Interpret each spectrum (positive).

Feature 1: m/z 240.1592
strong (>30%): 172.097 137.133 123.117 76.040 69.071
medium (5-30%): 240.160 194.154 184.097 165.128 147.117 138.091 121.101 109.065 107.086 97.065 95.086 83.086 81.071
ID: Ion C13H22NO3+, likely [M+H]+ of C13H21NO3; structure open. Likely class: Carboxylic acids and derivatives. Confidence 0.75. tR 658 s.
Assigned peaks: 240.160 = C13H22NO3+ precursor; 194.154 = C12H20NO+ loss of CH2O2; 184.097 = C9H14NO3+ loss of C4H8; 172.097 = C8H14NO3+ loss of C5H8; 165.128 = C11H17O+ loss of C2H5NO2; 147.117 = C11H15+ loss of C2H7NO3; 138.091 = C8H12NO+; 137.133 = C10H17+; 123.117 = C9H15+; 121.101 = C9H13+; 109.065 = C7H9O+; 107.086 = C8H11+; 97.065 = C6H9O+; 95.086 = C7H11+; 83.086 = C6H11+; 81.071 = C6H9+; 76.040 = C2H6NO2+; 69.071 = C5H9+
Chance of each structure for C13H21NO3 [M+H]+: CC(C)=CCCC(C)=CCC(=O)NCC(=O)O (in silico) 10%; C=C(C)C(CC=C(C)C)CC(=O)NCC(=O)O (in silico) 4%; none of these 86%

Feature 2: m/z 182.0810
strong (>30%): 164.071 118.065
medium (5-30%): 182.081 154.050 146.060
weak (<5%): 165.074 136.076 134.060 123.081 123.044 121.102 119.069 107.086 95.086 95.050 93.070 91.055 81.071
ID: Ion C9H12NO3+, likely [M+H]+ of C9H11NO3; structure open. Confidence 0.99. tR 659 s.
Assigned peaks: 182.081 = C9H12NO3+ precursor; 164.071 = C9H10NO2+ loss of H2O; 154.050 = C7H8NO3+ loss of C2H4; 146.060 = C9H8NO+ loss of 2 H2O; 118.065 = C8H8N+ loss of CH2O2 + H2O
Chance of each structure for C9H11NO3 [M+H]+: Threo-3-Phenylserine, NC(C(=O)O)C(O)c1ccccc1 13%; none of these 87%

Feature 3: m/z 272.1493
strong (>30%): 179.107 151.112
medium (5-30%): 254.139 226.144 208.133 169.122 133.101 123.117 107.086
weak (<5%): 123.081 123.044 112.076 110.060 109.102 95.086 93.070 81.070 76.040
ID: The ion is C13H22NO5+. Likely class: Carboxylic acids and derivatives. Confidence 1.00. tR 675 s.
Assigned peaks: 254.139 = C13H20NO4+ loss of H2O; 226.144 = C12H20NO3+ loss of CH2O2; 208.133 = C12H18NO2+ loss of CH2O2 + H2O; 179.107 = C11H15O2+ loss of C2H7NO3; 169.122 = C10H17O2+; 151.112 = C10H15O+; 133.101 = C10H13+; 123.117 = C9H15+; 123.044 = C7H7O2+; 109.102 = C8H13+; 107.086 = C8H11+; 76.040 = C2H6NO2+

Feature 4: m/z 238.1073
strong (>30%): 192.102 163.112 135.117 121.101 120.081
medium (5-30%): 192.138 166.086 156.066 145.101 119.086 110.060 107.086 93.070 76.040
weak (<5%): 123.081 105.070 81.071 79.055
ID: Ion C12H16NO4+, likely [M+H]+ of C12H15NO4; structure open. Likely class: Carboxylic acids and derivatives. Confidence 0.88. tR 652 s.
Assigned peaks: 192.102 = C11H14NO2+ loss of CH2O2; 166.086 = C9H12NO2+ loss of C3H4O2; 163.112 = C11H15O+ loss of CHNO3; 156.066 = C7H10NO3+ loss of C5H6O; 145.101 = C11H13+ loss of CH3NO4; 135.117 = C10H15+; 121.101 = C9H13+; 120.081 = C8H10N+; 119.086 = C9H11+; 110.060 = C6H8NO+; 107.086 = C8H11+; 105.070 = C8H9+; 93.070 = C7H9+; 76.040 = C2H6NO2+
Chance of each structure for C12H15NO4 [M+H]+: N-lactoyl-phenylalanine, CC(O)C(=O)NC(Cc1ccccc1)C(=O)O 17%; none of these 83%

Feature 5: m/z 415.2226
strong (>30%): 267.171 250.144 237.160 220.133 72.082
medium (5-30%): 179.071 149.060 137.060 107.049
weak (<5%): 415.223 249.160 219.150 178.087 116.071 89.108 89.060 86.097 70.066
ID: Ion C23H31N2O5+, likely [M+H]+ of C23H30N2O5; structure open. Likely class: Phenols. Confidence 0.98. tR 664 s.
Assigned peaks: 415.223 = C23H31N2O5+ precursor; 267.171 = C14H23N2O3+; 250.144 = C14H20NO3+; 237.160 = C13H21N2O2+; 220.133 = C13H18NO2+; 179.071 = C10H11O3+; 149.060 = C9H9O2+; 137.060 = C8H9O2+; 107.049 = C7H7O+; 72.082 = C4H10N+
Chance of each structure for C23H30N2O5 [M+H]+: COc1cc(CCC(=O)NCCCCNC(=O)CCc2ccc(O)cc2)ccc1O (in silico) 20%; none of these 80%

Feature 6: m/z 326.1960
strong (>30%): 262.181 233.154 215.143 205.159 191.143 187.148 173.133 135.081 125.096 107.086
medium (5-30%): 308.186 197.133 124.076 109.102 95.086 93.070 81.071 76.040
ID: The ion is C17H28NO5+. Confidence 0.98. tR 672 s.
Assigned peaks: 308.186 = C17H26NO4+ loss of H2O; 262.181 = C16H24NO2+ loss of CH2O2 + H2O; 233.154 = C15H21O2+ loss of C2H7NO3; 215.143 = C15H19O+; 205.159 = C14H21O+; 197.133 = C15H17+; 191.143 = C13H19O+; 187.148 = C14H19+; 173.133 = C13H17+; 135.081 = C9H11O+; 125.096 = C8H13O+; 124.076 = C7H10NO+; 109.102 = C8H13+; 107.086 = C8H11+; 95.086 = C7H11+; 93.070 = C7H9+; 81.071 = C6H9+; 76.040 = C2H6NO2+

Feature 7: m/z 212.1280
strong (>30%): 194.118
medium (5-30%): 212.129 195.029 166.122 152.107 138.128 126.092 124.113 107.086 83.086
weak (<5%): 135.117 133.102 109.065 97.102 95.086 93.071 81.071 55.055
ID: Ion C11H18NO3+, likely [M+H]+ of C11H17NO3; structure open. Confidence 0.82. tR 670 s.
Assigned peaks: 212.129 = C11H18NO3+ precursor; 194.118 = C11H16NO2+ loss of H2O; 166.122 = C10H16NO+ loss of CH2O2; 152.107 = C9H14NO+ loss of C2H4O2; 138.128 = C9H16N+ loss of C2H2O3; 135.117 = C10H15+ loss of CH3NO3; 126.092 = C7H12NO+ loss of C4H6O2; 124.113 = C8H14N+ loss of C3H4O3; 107.086 = C8H11+; 97.102 = C7H13+; 93.071 = C7H9+; 83.086 = C6H11+; 81.071 = C6H9+

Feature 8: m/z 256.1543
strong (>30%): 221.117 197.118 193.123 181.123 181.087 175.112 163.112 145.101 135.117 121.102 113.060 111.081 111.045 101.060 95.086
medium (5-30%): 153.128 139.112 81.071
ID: The ion is C13H22NO4+. This ion alone may not settle the call. Confidence 0.90. tR 675 s.
Assigned peaks: 221.117 = C13H17O3+ loss of H2O + NH3; 197.118 = C11H17O3+ loss of C2H5NO; 193.123 = C12H17O2+ loss of CH5NO2; 181.123 = C11H17O2+ loss of C2H5NO2; 181.087 = C10H13O3+ loss of C3H9NO; 175.112 = C12H15O+ loss of CH7NO3; 163.112 = C11H15O+ loss of C2H7NO3; 153.128 = C10H17O+; 145.101 = C11H13+; 139.112 = C9H15O+; 135.117 = C10H15+; 121.102 = C9H13+; 113.060 = C6H9O2+; 111.081 = C7H11O+; 111.045 = C6H7O2+; 101.060 = C5H9O2+; 95.086 = C7H11+; 81.071 = C6H9+

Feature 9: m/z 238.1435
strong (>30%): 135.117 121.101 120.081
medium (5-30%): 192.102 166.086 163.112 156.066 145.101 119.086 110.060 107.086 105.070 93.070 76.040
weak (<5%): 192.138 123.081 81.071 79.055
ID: Best ion formula, uncertain: C13H20NO3+. Confidence 0.63. tR 652 s.
Assigned peaks: 192.138 = C12H18NO+ loss of CH2O2; 192.102 = C11H14NO2+ loss of C2H6O; 166.086 = C9H12NO2+ loss of C4H8O; 163.112 = C11H15O+ loss of C2H5NO2; 156.066 = C7H10NO3+ loss of C6H10; 145.101 = C11H13+ loss of C2H7NO3; 135.117 = C10H15+; 121.101 = C9H13+; 120.081 = C8H10N+; 119.086 = C9H11+; 110.060 = C6H8NO+; 107.086 = C8H11+; 105.070 = C8H9+; 93.070 = C7H9+; 76.040 = C2H6NO2+

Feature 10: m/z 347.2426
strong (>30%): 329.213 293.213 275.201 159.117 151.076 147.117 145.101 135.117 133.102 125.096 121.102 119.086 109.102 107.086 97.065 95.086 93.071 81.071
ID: Ion C18H35O6+, likely [M+H]+ of C18H34O6; structure open. Confidence 0.95. tR 666 s.
Assigned peaks: 293.213 = C18H29O3+ loss of 3 H2O; 275.201 = C18H27O2+ loss of H8O4; 159.117 = C12H15+; 151.076 = C9H11O2+; 147.117 = C11H15+; 145.101 = C11H13+; 135.117 = C10H15+; 133.102 = C10H13+; 125.096 = C8H13O+; 121.102 = C9H13+; 119.086 = C9H11+; 109.102 = C8H13+; 107.086 = C8H11+; 97.065 = C6H9O+; 95.086 = C7H11+; 93.071 = C7H9+; 81.071 = C6H9+

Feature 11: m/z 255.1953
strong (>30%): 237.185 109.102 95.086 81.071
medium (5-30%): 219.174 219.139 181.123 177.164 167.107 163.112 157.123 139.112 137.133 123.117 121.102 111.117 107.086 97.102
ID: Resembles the [M+H-H2O]+ spectrum of FA 14:1 (m/z 209.1900); the precursor differs by +CH2O2. That gives C15H27O3+. The formula is firmer than the structure. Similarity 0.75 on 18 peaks. tR 679 s.
Assigned peaks: 237.185 = C15H25O2+ loss of H2O; 181.123 = C11H17O2+ loss of C4H10O; 167.107 = C10H15O2+ loss of C5H12O; 157.123 = C9H17O2+ loss of C6H10O; 139.112 = C9H15O+; 137.133 = C10H17+; 123.117 = C9H15+; 121.102 = C9H13+; 111.117 = C8H15+; 109.102 = C8H13+; 107.086 = C8H11+; 97.102 = C7H13+; 95.086 = C7H11+; 81.071 = C6H9+

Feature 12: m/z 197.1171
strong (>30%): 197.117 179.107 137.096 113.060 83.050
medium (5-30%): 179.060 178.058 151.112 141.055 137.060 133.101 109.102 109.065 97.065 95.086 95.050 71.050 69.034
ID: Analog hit: 3-hydroxy-4-decenoic acid | CCCCCC=CC(O)CC(=O)O | [M+H-H2O]+ | delta +27.9949 | +CO. That gives C11H17O3+. The formula is firmer than the structure. tR 665 s.
Assigned peaks: 197.117 = C11H17O3+ precursor; 179.107 = C11H15O2+ loss of H2O; 151.112 = C10H15O+ loss of CH2O2; 141.055 = C7H9O3+ loss of C4H8; 137.096 = C9H13O+ loss of C2H4O2; 137.060 = C8H9O2+ loss of C3H8O; 133.101 = C10H13+ loss of CH2O2 + H2O; 113.060 = C6H9O2+ loss of C5H8O; 109.102 = C8H13+ loss of C3H4O3; 109.065 = C7H9O+ loss of C4H8O2; 97.065 = C6H9O+; 95.086 = C7H11+; 95.050 = C6H7O+; 83.050 = C5H7O+; 71.050 = C4H7O+; 69.034 = C4H5O+

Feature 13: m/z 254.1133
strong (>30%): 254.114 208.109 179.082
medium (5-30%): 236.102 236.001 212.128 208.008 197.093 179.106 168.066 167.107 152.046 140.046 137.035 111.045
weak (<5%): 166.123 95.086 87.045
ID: Best ion formula, uncertain: C11H16N3O4+. Confidence 0.63. tR 667 s.
Assigned peaks: 254.114 = C11H16N3O4+ precursor; 208.109 = C10H14N3O2+ loss of CH2O2; 197.093 = C9H13N2O3+ loss of C2H3NO; 179.106 = C9H13N3O+•; 179.082 = C9H11N2O2+ loss of C2H5NO2; 168.066 = C8H10NO3+ loss of C3H6N2O; 167.107 = C10H15O2+ loss of CHN3O2; 166.123 = C10H16NO+ loss of CN2O3; 152.046 = C6H6N3O2+; 140.046 = C5H6N3O2+; 137.035 = C6H5N2O2+; 111.045 = C6H7O2+; 95.086 = C7H11+; 87.045 = C4H7O2+

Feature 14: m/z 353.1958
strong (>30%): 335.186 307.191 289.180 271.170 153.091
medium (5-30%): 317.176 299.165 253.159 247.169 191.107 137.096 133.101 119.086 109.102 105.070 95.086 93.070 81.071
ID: The ion is C19H29O6+. Confidence 0.93. tR 657 s.
Assigned peaks: 335.186 = C19H27O5+ loss of H2O; 317.176 = C19H25O4+ loss of 2 H2O; 307.191 = C18H27O4+ loss of CH2O2; 299.165 = C19H23O3+ loss of 3 H2O; 289.180 = C18H25O3+ loss of CH2O2 + H2O; 271.170 = C18H23O2+ loss of CH6O4; 253.159 = C18H21O+; 247.169 = C16H23O2+; 191.107 = C12H15O2+; 153.091 = C9H13O2+; 137.096 = C9H13O+; 133.101 = C10H13+; 119.086 = C9H11+; 109.102 = C8H13+; 105.070 = C8H9+; 95.086 = C7H11+; 93.070 = C7H9+; 81.071 = C6H9+

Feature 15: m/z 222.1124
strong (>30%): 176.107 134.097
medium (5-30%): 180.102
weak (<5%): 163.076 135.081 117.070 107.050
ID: Ion C12H16NO3+, likely [M+H]+ of C12H15NO3; structure open. Likely class: Carboxylic acids and derivatives. Confidence 0.88. tR 670 s.
Assigned peaks: 180.102 = C10H14NO2+ loss of C2H2O; 176.107 = C11H14NO+ loss of CH2O2; 134.097 = C9H12N+ loss of C3H4O3
Chance of each structure for C12H15NO3 [M+H]+: 2-acetamido-3-(4-methylphenyl)propanoic acid, CC(=O)NC(Cc1ccc(C)cc1)C(=O)O 13%; none of these 87%

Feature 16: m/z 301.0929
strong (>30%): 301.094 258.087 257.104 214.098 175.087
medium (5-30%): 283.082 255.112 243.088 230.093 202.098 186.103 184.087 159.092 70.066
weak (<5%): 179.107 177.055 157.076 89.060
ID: Ion C14H13N4O4+, likely [M+H]+ of C14H12N4O4; structure open. Confidence 0.94. tR 653 s.
Assigned peaks: 301.094 = C14H13N4O4+ precursor; 283.082 = C14H11N4O3+ loss of H2O; 258.087 = C13H12N3O3+ loss of HNCO; 257.104 = C13H13N4O2+ loss of CO2; 243.088 = C12H11N4O2+ loss of C2H2O2; 230.093 = C12H12N3O2+ loss of C2HNO2; 214.098 = C12H12N3O+ loss of C2HNO3; 202.098 = C11H12N3O+ loss of C3HNO3; 186.103 = C11H12N3+; 184.087 = C11H10N3+; 177.055 = C10H9O3+; 175.087 = C10H11N2O+; 159.092 = C10H11N2+; 157.076 = C10H9N2+; 70.066 = C4H8N+
Chance of each structure for C14H12N4O4 [M+H]+: 2-(7,8-dimethyl-2,4-dioxobenzo[g]pteridin-10-yl)acetic acid, Cc1cc2nc3c(=O)[nH]c(=O)nc-3n(CC(=O)O)c2cc1C 33%; none of these 67%

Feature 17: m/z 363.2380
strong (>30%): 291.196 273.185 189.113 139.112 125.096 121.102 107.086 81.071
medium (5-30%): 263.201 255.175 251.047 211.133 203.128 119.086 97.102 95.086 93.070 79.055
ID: Ion C18H35O7+, likely [M+H]+ of C18H34O7; structure open. Confidence 0.98. tR 674 s.
Assigned peaks: 291.196 = C18H27O3+ loss of H8O4; 273.185 = C18H25O2+ loss of H10O5; 263.201 = C17H27O2+; 203.128 = C10H19O4+; 189.113 = C9H17O4+; 139.112 = C9H15O+; 125.096 = C8H13O+; 121.102 = C9H13+; 119.086 = C9H11+; 107.086 = C8H11+; 97.102 = C7H13+; 95.086 = C7H11+; 93.070 = C7H9+; 81.071 = C6H9+; 79.055 = C6H7+

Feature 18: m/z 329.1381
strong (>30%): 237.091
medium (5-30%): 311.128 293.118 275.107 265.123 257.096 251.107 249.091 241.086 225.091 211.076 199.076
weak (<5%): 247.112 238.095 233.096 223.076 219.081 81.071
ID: The ion is C19H21O5+. Likely class: Diarylheptanoids. Confidence 1.00. tR 659 s.
Assigned peaks: 311.128 = C19H19O4+ loss of H2O; 293.118 = C19H17O3+ loss of 2 H2O; 275.107 = C19H15O2+ loss of 3 H2O; 265.123 = C18H17O2+ loss of CH2O2 + H2O; 257.096 = C19H13O+ loss of H8O4; 251.107 = C17H15O2+ loss of C2H6O3; 249.091 = C17H13O2+ loss of C2H8O3; 241.086 = C15H13O3+ loss of C4H8O2; 237.091 = C16H13O2+ loss of C3H8O3; 225.091 = C15H13O2+; 223.076 = C15H11O2+; 219.081 = C16H11O+; 211.076 = C14H11O2+; 199.076 = C13H11O2+

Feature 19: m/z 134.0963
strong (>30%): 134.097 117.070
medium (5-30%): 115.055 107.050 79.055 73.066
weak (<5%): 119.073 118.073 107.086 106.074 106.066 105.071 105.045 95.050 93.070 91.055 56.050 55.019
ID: The ion is C9H12N+. Confidence 1.00. Co-elutes with scan 15, which gives this ion as a fragment: possibly formed in the source. tR 671 s.
Assigned peaks: 134.097 = C9H12N+ precursor; 117.070 = C9H9+ loss of NH3; 107.086 = C8H11+ loss of HCN; 93.070 = C7H9+ loss of C2H3N; 91.055 = C7H7+ loss of C2H5N; 79.055 = C6H7+ loss of C3H5N; 56.050 = C3H6N+ loss of C6H6

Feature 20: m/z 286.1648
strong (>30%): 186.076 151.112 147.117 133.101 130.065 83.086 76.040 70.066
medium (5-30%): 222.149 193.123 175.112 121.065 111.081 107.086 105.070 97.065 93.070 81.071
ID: Ion C14H24NO5+, likely [M+H]+ of C14H23NO5; structure open. Likely class: Carboxylic acids and derivatives. Confidence 0.79. tR 678 s.
Assigned peaks: 222.149 = C13H20NO2+ loss of CH2O2 + H2O; 193.123 = C12H17O2+ loss of C2H7NO3; 186.076 = C8H12NO4+; 175.112 = C12H15O+; 151.112 = C10H15O+; 147.117 = C11H15+; 133.101 = C10H13+; 130.065 = C9H8N+; 121.065 = C8H9O+; 111.081 = C7H11O+; 107.086 = C8H11+; 105.070 = C8H9+; 97.065 = C6H9O+; 93.070 = C7H9+; 83.086 = C6H11+; 81.071 = C6H9+; 76.040 = C2H6NO2+; 70.066 = C4H8N+

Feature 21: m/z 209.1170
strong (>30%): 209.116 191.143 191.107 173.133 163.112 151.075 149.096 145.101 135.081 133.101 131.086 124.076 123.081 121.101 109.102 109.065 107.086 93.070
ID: No annotation. tR 652 s.

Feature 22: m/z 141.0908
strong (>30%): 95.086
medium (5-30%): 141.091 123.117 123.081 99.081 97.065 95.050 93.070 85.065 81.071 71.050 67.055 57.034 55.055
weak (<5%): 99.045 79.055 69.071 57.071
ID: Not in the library, but it fragments like FA 9:2 offset by -14.0157 = -CH2. Likely C8H12O2, observed as [M+H]+. Suggests one CH2 fewer (demethylated form or lower homolog). The formula is firmer than the structure. tR 660 s.
Assigned peaks: 141.091 = C8H13O2+ precursor; 123.081 = C8H11O+ loss of H2O; 99.081 = C6H11O+ loss of C2H2O; 99.045 = C5H7O2+ loss of C3H6; 97.065 = C6H9O+ loss of C2H4O; 95.086 = C7H11+ loss of CH2O2; 95.050 = C6H7O+ loss of C2H6O; 93.070 = C7H9+ loss of CH4O2; 85.065 = C5H9O+ loss of C3H4O; 81.071 = C6H9+ loss of C2H4O2; 79.055 = C6H7+ loss of C2H6O2; 71.050 = C4H7O+ loss of C4H6O; 69.071 = C5H9+ loss of C3H4O2; 67.055 = C5H7+ loss of C3H6O2; 57.071 = C4H9+ loss of C4H4O2; 57.034 = C3H5O+ loss of C5H8O; 55.055 = C4H7+ loss of C4H6O2

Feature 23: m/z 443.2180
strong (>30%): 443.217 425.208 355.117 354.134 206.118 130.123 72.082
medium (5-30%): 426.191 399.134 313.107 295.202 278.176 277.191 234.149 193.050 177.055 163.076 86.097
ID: Best ion formula, uncertain: C24H31N2O6+. Confidence 0.76. tR 653 s.
Assigned peaks: 443.217 = C24H31N2O6+ precursor; 426.191 = C24H28NO6+ loss of NH3; 425.208 = C24H29N2O5+ loss of H2O; 354.134 = C20H20NO5+ loss of C4H11NO; 313.107 = C18H17O5+; 295.202 = C16H27N2O3+; 278.176 = C16H24NO3+; 277.191 = C16H25N2O2+; 234.149 = C14H20NO2+; 206.118 = C12H16NO2+; 193.050 = C10H9O4+; 177.055 = C10H9O3+; 163.076 = C10H11O2+; 130.123 = C7H16NO+; 86.097 = C5H12N+; 72.082 = C4H10N+

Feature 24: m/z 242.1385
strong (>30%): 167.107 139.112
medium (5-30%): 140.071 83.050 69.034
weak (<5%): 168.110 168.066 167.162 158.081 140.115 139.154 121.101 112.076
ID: The ion is C12H20NO4+. Likely class: Carboxylic acids and derivatives. Confidence 1.00. tR 665 s.
Assigned peaks: 167.107 = C10H15O2+ loss of C2H5NO2; 140.071 = C7H10NO2+; 139.112 = C9H15O+; 83.050 = C5H7O+; 69.034 = C4H5O+

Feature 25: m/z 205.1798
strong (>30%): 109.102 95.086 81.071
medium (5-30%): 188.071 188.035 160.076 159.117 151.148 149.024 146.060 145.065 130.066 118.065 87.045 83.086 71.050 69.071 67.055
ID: Ion C11H25O3+, likely [M+H]+ of C11H24O3; structure open. Likely class: Fatty Acyls. Confidence 0.98. tR 664 s.
Assigned peaks: 151.148 = C11H19+ loss of 3 H2O; 109.102 = C8H13+ loss of C3H12O3; 95.086 = C7H11+; 87.045 = C4H7O2+; 83.086 = C6H11+; 81.071 = C6H9+; 71.050 = C4H7O+; 69.071 = C5H9+; 67.055 = C5H7+

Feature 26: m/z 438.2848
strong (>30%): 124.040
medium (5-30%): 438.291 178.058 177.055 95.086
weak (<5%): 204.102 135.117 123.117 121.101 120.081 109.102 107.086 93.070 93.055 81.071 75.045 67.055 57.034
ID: The ion is C24H40NO6+. This ion alone may not settle the call. Confidence 0.94. tR 655 s.
Assigned peaks: 438.291 = C24H40NO6+ precursor; 177.055 = C10H9O3+; 124.040 = C6H6NO2+; 109.102 = C8H13+; 95.086 = C7H11+; 81.071 = C6H9+

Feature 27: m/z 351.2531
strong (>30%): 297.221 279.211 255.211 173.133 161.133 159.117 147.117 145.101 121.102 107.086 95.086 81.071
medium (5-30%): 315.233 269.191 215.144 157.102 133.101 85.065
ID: Ion C21H35O4+, likely [M+H]+ of C21H34O4; structure open. Confidence 0.86. tR 676 s.
Assigned peaks: 315.233 = C21H31O2+ loss of 2 H2O; 297.221 = C21H29O+ loss of 3 H2O; 279.211 = C21H27+ loss of H8O4; 269.191 = C19H25O+ loss of C2H10O3; 255.211 = C19H27+ loss of C2H8O4; 173.133 = C13H17+; 161.133 = C12H17+; 159.117 = C12H15+; 157.102 = C12H13+; 147.117 = C11H15+; 145.101 = C11H13+; 133.101 = C10H13+; 121.102 = C9H13+; 107.086 = C8H11+; 95.086 = C7H11+; 85.065 = C5H9O+; 81.071 = C6H9+

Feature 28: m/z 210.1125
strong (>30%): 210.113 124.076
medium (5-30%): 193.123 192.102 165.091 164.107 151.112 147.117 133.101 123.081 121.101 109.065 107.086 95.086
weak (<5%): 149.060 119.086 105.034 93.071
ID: The ion is C11H16NO3+. Confidence 1.00. tR 660 s.
Assigned peaks: 210.113 = C11H16NO3+ precursor; 192.102 = C11H14NO2+ loss of H2O; 165.091 = C10H13O2+ loss of CH3NO; 164.107 = C10H14NO+ loss of CH2O2; 151.112 = C10H15O+ loss of CHNO2; 149.060 = C9H9O2+ loss of C2H7NO; 133.101 = C10H13+ loss of CH3NO3; 124.076 = C7H10NO+ loss of C4H6O2; 123.081 = C8H11O+ loss of C3H5NO2; 121.101 = C9H13+ loss of C2H3NO3; 119.086 = C9H11+ loss of C2H5NO3; 109.065 = C7H9O+; 107.086 = C8H11+; 105.034 = C7H5O+; 95.086 = C7H11+; 93.071 = C7H9+

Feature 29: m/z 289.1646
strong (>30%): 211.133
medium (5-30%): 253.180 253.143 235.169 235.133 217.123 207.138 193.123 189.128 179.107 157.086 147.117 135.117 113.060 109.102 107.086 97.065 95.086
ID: Ion C14H25O6+, likely [M+H]+ of C14H24O6; structure open. Confidence 0.78. tR 653 s.
Assigned peaks: 253.143 = C14H21O4+ loss of 2 H2O; 235.133 = C14H19O3+ loss of 3 H2O; 217.123 = C14H17O2+ loss of H8O4; 211.133 = C12H19O3+ loss of C2H6O3; 207.138 = C13H19O2+ loss of CH6O4; 193.123 = C12H17O2+ loss of C2H8O4; 189.128 = C13H17O+; 179.107 = C11H15O2+; 157.086 = C8H13O3+; 147.117 = C11H15+; 135.117 = C10H15+; 113.060 = C6H9O2+; 109.102 = C8H13+; 107.086 = C8H11+; 97.065 = C6H9O+; 95.086 = C7H11+

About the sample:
Sample origin: Mus musculus
Mass spectrometer: Q-Exactive
Study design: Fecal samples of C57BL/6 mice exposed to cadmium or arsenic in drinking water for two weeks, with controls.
Sample: strain: C57BL/6; material: feces; medium: drinking water; time: 2 weeks exposure; method: nanoLC Q-Exactive positive DDA
Project: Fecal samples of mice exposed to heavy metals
